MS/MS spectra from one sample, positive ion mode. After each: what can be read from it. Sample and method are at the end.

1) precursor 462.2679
462.267 (59) "C26H40NO4S+ (precursor)"; 338.255 (17); 337.252 (61) "C24H33O+"; 319.242 (32) "C24H31+"; 227.178 (14) "C17H23+"; 227.143 (27) "C16H19O+"; 213.164 (17) "C16H21+"; 209.133 (35) "C16H17+"; 208.064 (26) "C7H14NO4S+"; 199.148 (21) "C15H19+"; 185.133 (13) "C14H17+"; 159.117 (18) "C12H15+"; 157.101 (11) "C12H13+"; 145.101 (13) "C11H13+"; 126.022 (100) "C2H8NO3S+"; 107.086 (14) "C8H11+"; 95.086 (11); 81.070 (12)
Call: Level 3: related to the [M+H-2H2O]+ ion of Taurodeoxycholic acid, CC(CCC(=O)NCCS(=O)(=O)O)C1CCC2C3CCC4CC(O)CCC4(C)C3CC(O)C12C, with -H2 (-2.0157 Da). That gives C26H40NO4S+. The scaffold is a hypothesis. Elutes at 3.4 min.

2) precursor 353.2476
353.247 (100) "C24H33O2+ (precursor)"; 335.239 (22) "C24H31O+"; 312.195 (28); 253.159 (14) "C18H21O+"; 211.148 (33) "C16H19+"; 210.059 (17); 159.117 (25) "C12H15+"; 157.101 (28) "C12H13+"; 147.117 (14) "C11H15+"; 145.101 (22) "C11H13+"; 133.101 (14) "C10H13+"; 119.086 (16) "C9H11+"; 107.086 (15) "C8H11+"; 105.070 (14) "C8H9+"; 95.086 (25) "C7H11+"; 93.070 (14) "C7H9+"; 83.086 (14) "C6H11+"; 81.070 (23) "C6H9+"
Call: Ion formula C24H33O2+; adduct and structure open. May be an in-source fragment. Elutes at 3.5 min.

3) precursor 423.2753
405.264 (39) "C24H37O5+"; 387.253 (43) "C24H35O4+"; 371.258 (34); 370.245 (31); 369.242 (98) "C24H33O3+"; 353.247 (44); 352.234 (29); 351.232 (100) "C24H31O2+"; 323.236 (29) "C23H31O+"; 229.159 (27) "C16H21O+"; 225.164 (25) "C17H21+"; 211.148 (56) "C16H19+"; 157.101 (24) "C12H13+"; 145.101 (24) "C11H13+"; 121.101 (24) "C9H13+"; 107.086 (31) "C8H11+"; 95.085 (41) "C7H11+"; 81.070 (26) "C6H9+"
Call: Level 3: related to the [M+H]+ ion of 3-alpha-7-beta-12-keto, CC(CCC(=O)O)C1CCC2C3C(O)CC4CC(O)CCC4(C)C3CC(=O)C12C, with +O (+15.9949 Da). That gives C24H38O6 ([M+H]+). The scaffold is a hypothesis. Elutes at 3.5 min.

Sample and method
Organism or sample type: Mus musculus
MS platform: Q-Exactive
Preparation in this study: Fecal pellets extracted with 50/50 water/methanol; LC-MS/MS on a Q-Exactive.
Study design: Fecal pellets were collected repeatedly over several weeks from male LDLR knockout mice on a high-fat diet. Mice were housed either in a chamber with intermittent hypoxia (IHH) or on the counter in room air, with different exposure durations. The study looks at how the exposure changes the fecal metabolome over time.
Setting: On counter
Material: feces
Dose: 4 weeks
Genotype: LDLR knockout
Cage: 12
Latitude and longitude as deposited: 32.84 N, 117.26 W
Time: collection 2
Treatment: room air control
Medium: high-fat diet
Extract: 50/50 water/methanol
Dataset: Mouse Fecal Metabolites
Accession: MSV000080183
